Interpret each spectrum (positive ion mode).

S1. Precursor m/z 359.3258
69.071 (91, C5H9+), 72.078 (88), 72.088 (126), 81.066 (35), 91.055 (37), 93.072 (75), 109.066 (169, C7H9O+), 123.114 (43), 293.243 (44), 323.268 (47), 324.290 (999, C20H38NO2+), 341.318 (834, C20H41N2O2+), 342.309 (96), 359.322 (452)
Assignment: Ion C20H43N2O3+, likely [M+H]+ of C20H42N2O3; structure open. Class: Fatty Acyls. Elutes at 22.9 min.
Ranked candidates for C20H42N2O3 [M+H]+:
- NCCCCNC(=O)CCCCCCCCC(O)CCCCCCO (in silico) (0.07)
- NCCCCNC(=O)CCCCCCCC(O)CCCCCCCO (in silico) (0.06)
- not listed (0.87)

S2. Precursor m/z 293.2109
67.056 (264), 79.056 (602), 81.070 (479, C6H9+), 91.054 (764, C7H7+), 95.085 (353, C7H11+), 107.085 (361, C8H11+), 131.087 (308, C10H11+), 145.103 (349), 147.116 (240, C11H15+), 163.110 (260), 197.129 (241), 247.208 (311), 257.188 (254), 275.201 (999, C18H27O2+)
Assignment: Ion formula C18H29O3+; adduct and structure open. Class: Fatty Acyls. Elutes at 19.1 min.

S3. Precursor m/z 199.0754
65.040 (75), 77.040 (159), 91.055 (119, C7H7+), 102.047 (69), 103.055 (68, C8H7+), 105.035 (79, C7H5O+), 115.055 (200, C9H7+), 127.055 (269, C10H7+), 128.062 (999, C10H8+•), 141.071 (165, C11H9+), 143.086 (109, C11H11+), 151.054 (131, C12H7+), 152.062 (614, C12H8+•), 153.071 (308, C12H9+)
Assignment: Ion formula C13H11O2+; adduct and structure open. Elutes at 23.1 min.

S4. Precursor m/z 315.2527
55.058 (350), 67.057 (594), 79.055 (347, C6H7+), 81.071 (714, C6H9+), 93.071 (389, C7H9+), 95.086 (576, C7H11+), 109.104 (239), 121.104 (326), 123.114 (321), 145.101 (211, C11H13+), 151.151 (224), 243.215 (263), 261.223 (544, C18H29O+), 279.231 (999, C18H31O2+)
Assignment: Ion C18H35O4+, likely [M+H]+ of C18H34O4; structure open. Class: Fatty Acyls. Elutes at 21.7 min.

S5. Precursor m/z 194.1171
51.024 (159, C4H3+), 58.067 (176), 58.075 (28), 77.038 (589, C6H5+), 81.036 (33), 107.049 (999, C7H7O+), 120.082 (61, C8H10N+), 134.882 (64), 135.044 (941, C8H7O2+), 138.107 (22), 152.906 (69), 166.084 (48), 178.065 (99), 194.117 (232, C11H16NO2+ (precursor))
Assignment: Ion formula C11H16NO2+; adduct and structure open. Elutes at 22.1 min.

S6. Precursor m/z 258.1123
79.056 (336), 91.054 (370, C7H7+), 103.055 (275, C8H7+), 128.061 (198), 143.085 (117, C11H11+), 159.044 (117, C10H7O2+), 167.085 (106, C13H11+), 168.078 (370, C9H12O3+•), 169.088 (247, C12H11N+•), 182.097 (263, C13H12N+), 184.111 (999, C13H14N+), 194.105 (150), 212.107 (254, C14H14NO+), 230.121 (714)
Assignment: Ion C15H16NO3+, likely [M+H]+ of C15H15NO3; structure open. Elutes at 20.7 min.

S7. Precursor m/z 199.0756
65.041 (77), 77.039 (177, C6H5+), 91.056 (129), 115.054 (226, C9H7+), 126.046 (80), 127.055 (236, C10H7+), 128.062 (999, C10H8+•), 141.070 (188, C11H9+), 143.085 (104, C11H11+), 151.054 (154, C12H7+), 152.062 (731, C12H8+•), 153.070 (290, C12H9+), 171.081 (67, C12H11O+), 199.074 (75, C13H11O2+ (precursor))
Assignment: Ion formula C13H11O2+; adduct and structure open. Elutes at 23.1 min.

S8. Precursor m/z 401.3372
67.051 (54), 72.082 (56, C4H10N+), 81.069 (59, C6H9+), 348.294 (308), 356.094 (93), 365.315 (583, C22H41N2O2+), 365.331 (158), 366.305 (205), 383.329 (999, C22H43N2O3+), 401.340 (380, C22H45N2O4+ (precursor))
Assignment: Ion C22H45N2O4+, likely [M+H]+ of C22H44N2O4; structure open. Class: Fatty Acyls. Elutes at 21.1 min.

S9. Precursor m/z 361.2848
67.057 (233), 72.083 (242), 81.072 (204), 129.070 (207, C10H9+), 143.086 (158, C11H11+), 147.081 (286, C10H11O+), 163.075 (184, C10H11O2+), 175.075 (224, C11H11O2+), 245.191 (313, C17H25O+), 255.175 (162), 273.185 (288, C18H25O2+), 290.211 (201, C18H28NO2+), 344.259 (987, C22H34NO2+), 361.287 (999, C22H37N2O2+ (precursor))
Assignment: Ion formula C22H37N2O2+; adduct and structure open. Elutes at 22.5 min.

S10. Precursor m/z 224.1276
69.072 (137), 82.066 (287, C5H8N+), 93.057 (154, C6H7N+•), 94.066 (999, C6H8N+), 108.082 (270, C7H10N+), 110.062 (132), 122.061 (252, C7H8NO+), 140.069 (113), 145.086 (167, C7H13O3+), 150.127 (403, C10H16N+), 178.123 (239, C11H16NO+), 192.000 (348), 196.130 (563), 208.031 (651)
Assignment: Ion formula C12H18NO3+; adduct and structure open. Class: Carboxylic acids and derivatives. Elutes at 20.6 min.

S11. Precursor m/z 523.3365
81.071 (26), 150.092 (73, C9H12NO+), 151.076 (54, C9H11O2+), 163.074 (26), 245.185 (26), 342.241 (117, C22H32NO2+), 344.258 (68, C22H34NO2+), 361.287 (47, C22H37N2O2+), 439.296 (999, C27H39N2O3+), 451.299 (125, C28H39N2O3+), 469.304 (174), 487.316 (148, C28H43N2O5+), 505.328 (370, C28H45N2O6+), 523.339 (591, C28H47N2O7+ (precursor))
Assignment: C28H47N2O7+ fits the precursor and fragments; [M+H]+ of C28H46N2O7. Structure not assigned. Elutes at 21.5 min.

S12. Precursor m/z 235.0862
126.050 (17), 152.065 (31), 177.054 (24), 178.063 (71), 180.086 (41), 205.077 (593, C14H9N2+), 206.085 (791, C14H10N2+•), 207.091 (257), 235.086 (999, C15H11N2O+ (precursor))
Assignment: Ion C15H11N2O+, likely [M+H]+ of C15H10N2O; structure open. Elutes at 19.8 min.
Ranked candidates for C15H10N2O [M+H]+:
- 1-(furan-3-yl)-9H-pyrido[3,4-b]indole, c1ccc2c(c1)[nH]c1c(-c3ccoc3)nccc12 (0.08)
- 2,10-dihydropyrrolo[2,3-a]carbazole-3-carbaldehyde, O=CC1=c2ccc3c([nH]c4ccccc43)c2=NC1 (0.04)
- 1-(furan-2-yl)-9H-pyrido[3,4-b]indole, c1coc(-c2nccc3c2[nH]c2ccccc23)c1 (0.04)
- not listed (0.84)

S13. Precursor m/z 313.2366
55.057 (187), 67.055 (327, C5H7+), 81.072 (283), 93.071 (336, C7H9+), 99.081 (217, C6H11O+), 109.099 (182), 117.072 (189), 141.127 (937, C9H17O+), 155.105 (196), 171.102 (342, C9H15O3+), 249.227 (220), 259.199 (267), 277.216 (999, C18H29O2+), 295.224 (555)
Assignment: Ion formula C18H33O4+; adduct and structure open. Class: Fatty Acyls. Elutes at 22.5 min.

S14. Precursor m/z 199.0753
65.041 (62), 77.040 (161, C6H5+), 91.055 (109, C7H7+), 105.033 (69, C7H5O+), 115.055 (163, C9H7+), 126.047 (61), 127.054 (245, C10H7+), 128.062 (999, C10H8+•), 141.070 (136, C11H9+), 143.083 (118), 151.052 (148), 152.062 (642, C12H8+•), 153.070 (306, C12H9+), 171.076 (62)
Assignment: Ion formula C13H11O2+; adduct and structure open. Elutes at 23.1 min.

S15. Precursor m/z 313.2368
67.057 (229), 71.087 (202, C5H11+), 81.072 (194), 93.072 (180), 95.086 (185, C7H11+), 99.081 (218, C6H11O+), 135.116 (178, C10H15+), 141.127 (790), 161.132 (187, C12H17+), 163.112 (365, C11H15O+), 169.121 (195), 241.196 (227, C18H25+), 277.217 (835, C18H29O2+), 295.227 (999, C18H31O3+)
Assignment: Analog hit: FA 18:2;O3 | [M+H-H2O]+ | delta +2.0157 | +H2. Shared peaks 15, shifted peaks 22. That gives C18H33O4+. The scaffold is a hypothesis. Elutes at 22.8 min.

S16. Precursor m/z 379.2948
67.056 (74), 72.083 (95), 81.071 (73, C6H9+), 147.080 (169, C10H11O+), 163.074 (86, C10H11O2+), 175.076 (107, C11H11O2+), 227.180 (75), 245.189 (193, C17H25O+), 255.177 (106), 273.186 (172), 290.209 (133), 344.258 (768, C22H34NO2+), 361.285 (999, C22H37N2O2+), 379.294 (389, C22H39N2O3+ (precursor))
Assignment: Ion C22H39N2O3+, likely [M+H]+ of C22H38N2O3; structure open. Elutes at 22.2 min.

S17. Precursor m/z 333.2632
67.057 (360), 81.072 (332), 91.056 (135), 93.072 (144), 95.087 (326, C7H11+), 109.101 (138, C8H13+), 113.095 (221, C7H13O+), 133.102 (214, C10H13+), 149.131 (239), 159.118 (156, C12H15+), 195.137 (175), 243.210 (226, C18H27+), 261.224 (188), 279.233 (999, C18H31O2+)
Assignment: Ion C18H37O5+, likely [M+H]+ of C18H36O5; structure open. Class: Fatty Acyls. Elutes at 20.7 min.
Ranked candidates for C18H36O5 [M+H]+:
- CCCCCC(O)C(O)CC(O)CCCCCCCCC(=O)O (in silico) (0.05)
- 9,10,13-trihydroxystearic acid, CCCCCC(O)CCC(O)C(O)CCCCCCCC(=O)O (0.04)
- 9,12,13-trihydroxyoctadecanoic acid, CCCCCC(O)C(O)CCC(O)CCCCCCCC(=O)O (in silico) (0.03)
- not listed (0.88)

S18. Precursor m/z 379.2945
72.082 (86, C4H10N+), 147.080 (129, C10H11O+), 151.072 (68), 161.096 (68, C11H13O+), 175.077 (76, C11H11O2+), 175.107 (101, C7H15N2O3+), 203.110 (74), 245.186 (139, C12H25N2O3+), 255.177 (128), 273.183 (147), 290.217 (73), 344.257 (745, C22H34NO2+), 361.284 (999, C22H37N2O2+), 379.295 (339, C22H39N2O3+ (precursor))
Assignment: Ion C22H39N2O3+, likely [M+H]+ of C22H38N2O3; structure open. Elutes at 22.7 min.

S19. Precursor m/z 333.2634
67.055 (238, C5H7+), 79.057 (128), 81.071 (304, C6H9+), 95.085 (271, C7H11+), 113.096 (153, C7H13O+), 133.102 (150, C10H13+), 135.116 (115, C10H15+), 149.132 (258, C11H17+), 159.117 (114, C12H15+), 173.134 (123, C13H17+), 195.133 (164), 243.209 (159), 261.220 (241, C18H29O+), 279.231 (999, C18H31O2+)
Assignment: Ion C18H37O5+, likely [M+H]+ of C18H36O5; structure open. Class: Fatty Acyls. Elutes at 20.7 min.
Ranked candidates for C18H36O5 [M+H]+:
- CCCCCC(O)C(O)CC(O)CCCCCCCCC(=O)O (in silico) (0.05)
- 9,10,13-trihydroxystearic acid, CCCCCC(O)CCC(O)C(O)CCCCCCCC(=O)O (0.04)
- 9,12,13-trihydroxyoctadecanoic acid, CCCCCC(O)C(O)CCC(O)CCCCCCCC(=O)O (in silico) (0.03)
- not listed (0.88)

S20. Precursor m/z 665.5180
81.071 (24), 95.087 (28), 123.115 (32), 137.131 (26), 141.125 (30), 165.127 (24), 195.138 (36), 223.169 (30), 243.213 (59, C18H27+), 261.219 (136), 279.231 (999, C18H31O2+), 297.241 (765, C18H33O3+), 315.247 (208), 333.261 (416)
Assignment: Ion formula C36H73O10+; adduct and structure open. Class: Fatty Acyls. Elutes at 21.5 min.

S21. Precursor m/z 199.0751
65.040 (67), 77.039 (123, C6H5+), 91.055 (111, C7H7+), 102.047 (68), 103.053 (52), 115.054 (195, C9H7+), 126.047 (54), 127.054 (266, C10H7+), 128.062 (999, C10H8+•), 141.069 (133), 143.086 (101, C11H11+), 151.053 (141, C12H7+), 152.061 (646, C12H8+•), 153.070 (249, C12H9+)
Assignment: Ion formula C13H11O2+; adduct and structure open. Elutes at 23.0 min.

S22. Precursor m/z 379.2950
72.083 (114), 129.071 (82, C10H9+), 147.079 (148), 163.075 (90, C10H11O2+), 175.075 (109, C11H11O2+), 175.112 (83, C12H15O+), 227.178 (83), 245.189 (196, C17H25O+), 255.172 (104, C13H23N2O3+), 273.184 (151), 290.210 (129, C18H28NO2+), 344.258 (726, C22H34NO2+), 361.284 (999, C22H37N2O2+), 379.293 (418, C22H39N2O3+ (precursor))
Assignment: Ion C22H39N2O3+, likely [M+H]+ of C22H38N2O3; structure open. Elutes at 22.2 min.

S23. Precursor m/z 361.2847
67.056 (218), 72.083 (242), 81.071 (205, C6H9+), 129.070 (172, C10H9+), 147.080 (314, C10H11O+), 151.075 (160, C9H11O2+), 163.074 (188), 227.180 (167, C17H23+), 245.190 (315, C17H25O+), 255.175 (163), 273.186 (270, C18H25O2+), 290.212 (213, C18H28NO2+), 344.258 (999, C22H34NO2+), 361.286 (980, C22H37N2O2+ (precursor))
Assignment: Ion formula C22H37N2O2+; adduct and structure open. Elutes at 22.5 min.

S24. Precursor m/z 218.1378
53.040 (25), 55.935 (23), 70.068 (77), 72.937 (39), 83.055 (35), 84.081 (160, C5H10N+), 110.097 (24), 124.112 (26), 128.108 (104, C7H14NO+), 138.090 (36), 156.102 (72, C8H14NO2+), 182.119 (46, C10H16NO2+), 200.128 (999, C10H18NO3+), 218.140 (23, C10H20NO4+ (precursor))
Assignment: Ion formula C10H20NO4+; adduct and structure open. Elutes at 22.7 min.

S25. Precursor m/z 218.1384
55.057 (49), 70.066 (23), 72.081 (32), 84.082 (252), 110.098 (69), 128.103 (53), 128.115 (21), 144.078 (67), 152.107 (69, C9H14NO+), 156.102 (221, C8H14NO2+), 182.118 (50, C10H16NO2+), 200.128 (999, C10H18NO3+)
Assignment: Ion formula C10H20NO4+; adduct and structure open. Elutes at 20.9 min.

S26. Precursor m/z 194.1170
51.024 (31), 56.967 (33), 58.066 (66), 77.038 (327, C6H5+), 79.056 (77), 91.054 (41, C7H7+), 107.050 (696, C7H7O+), 135.045 (999, C8H7O2+), 194.116 (231, C11H16NO2+ (precursor))
Assignment: Ion formula C11H16NO2+; adduct and structure open. Elutes at 22.7 min.

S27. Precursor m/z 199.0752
65.041 (73), 77.040 (181), 91.055 (109, C7H7+), 102.046 (64), 115.053 (211, C9H7+), 126.045 (73), 127.053 (207), 128.062 (999, C10H8+•), 141.071 (152, C11H9+), 143.084 (50), 150.046 (65), 151.056 (176), 152.062 (632, C12H8+•), 153.069 (226, C12H9+)
Assignment: Ion formula C13H11O2+; adduct and structure open. Elutes at 23.1 min.

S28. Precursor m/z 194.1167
58.064 (24), 58.068 (85), 65.043 (39), 77.034 (56), 77.042 (335), 79.055 (85, C6H7+), 91.055 (69, C7H7+), 107.049 (742, C7H7O+), 135.044 (999, C8H7O2+), 136.082 (75), 179.075 (64)
Assignment: Ion formula C11H16NO2+; adduct and structure open. Elutes at 22.0 min.

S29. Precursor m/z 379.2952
72.082 (68, C4H10N+), 129.071 (92, C10H9+), 147.081 (97, C10H11O+), 157.102 (83, C12H13+), 161.095 (51, C11H13O+), 175.073 (65), 175.112 (59, C12H15O+), 203.105 (59), 245.187 (120, C12H25N2O3+), 255.173 (74), 273.183 (185), 290.210 (107, C18H28NO2+), 344.256 (557, C22H34NO2+), 361.283 (999, C22H37N2O2+)
Assignment: Ion C22H39N2O3+, likely [M+H]+ of C22H38N2O3; structure open. Elutes at 22.9 min.

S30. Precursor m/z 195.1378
53.040 (220, C4H5+), 55.054 (352, C4H7+), 55.064 (192), 65.041 (679), 66.049 (210), 67.054 (600, C5H7+), 69.069 (341), 77.039 (999, C6H5+), 79.054 (978, C6H7+), 81.070 (814, C6H9+), 91.054 (759, C7H7+), 93.070 (375, C7H9+), 131.083 (247), 159.120 (327)
Assignment: Ion formula C12H19O2+; adduct and structure open. Elutes at 20.3 min.

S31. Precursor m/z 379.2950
72.082 (70, C4H10N+), 135.085 (79), 147.079 (77), 163.072 (81), 175.076 (95, C11H11O2+), 227.177 (102, C12H23N2O2+), 245.190 (155, C17H25O+), 255.173 (82), 273.185 (159), 290.210 (122, C18H28NO2+), 343.268 (95), 344.258 (616, C22H34NO2+), 361.284 (999, C22H37N2O2+), 379.299 (384, C22H39N2O3+ (precursor))
Assignment: Ion C22H39N2O3+, likely [M+H]+ of C22H38N2O3; structure open. Elutes at 22.8 min.

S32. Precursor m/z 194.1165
51.030 (21), 55.021 (44), 58.070 (51), 65.940 (24), 77.041 (360), 79.055 (133, C6H7+), 91.058 (43), 92.050 (21), 107.050 (729, C7H7O+), 134.887 (52), 135.044 (999, C8H7O2+), 148.919 (55), 175.918 (79), 194.115 (197)
Assignment: Ion formula C11H16NO2+; adduct and structure open. Elutes at 20.6 min.

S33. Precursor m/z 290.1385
77.039 (45, C6H5+), 91.052 (98), 103.054 (297, C8H7+), 103.066 (78), 128.068 (58), 131.043 (59), 131.052 (220), 153.060 (95), 156.082 (144, C11H10N+), 164.153 (66), 188.072 (680, C11H10NO2+), 202.083 (473), 244.134 (999, C15H18NO2+)
Assignment: Ion C16H20NO4+, likely [M+H]+ of C16H19NO4; structure open. Elutes at 23.1 min.

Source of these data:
Source given for the study: vinegar
Instrument: Agilent 5977B,  TripleTOF5600
Material: commercial vinegar
Project: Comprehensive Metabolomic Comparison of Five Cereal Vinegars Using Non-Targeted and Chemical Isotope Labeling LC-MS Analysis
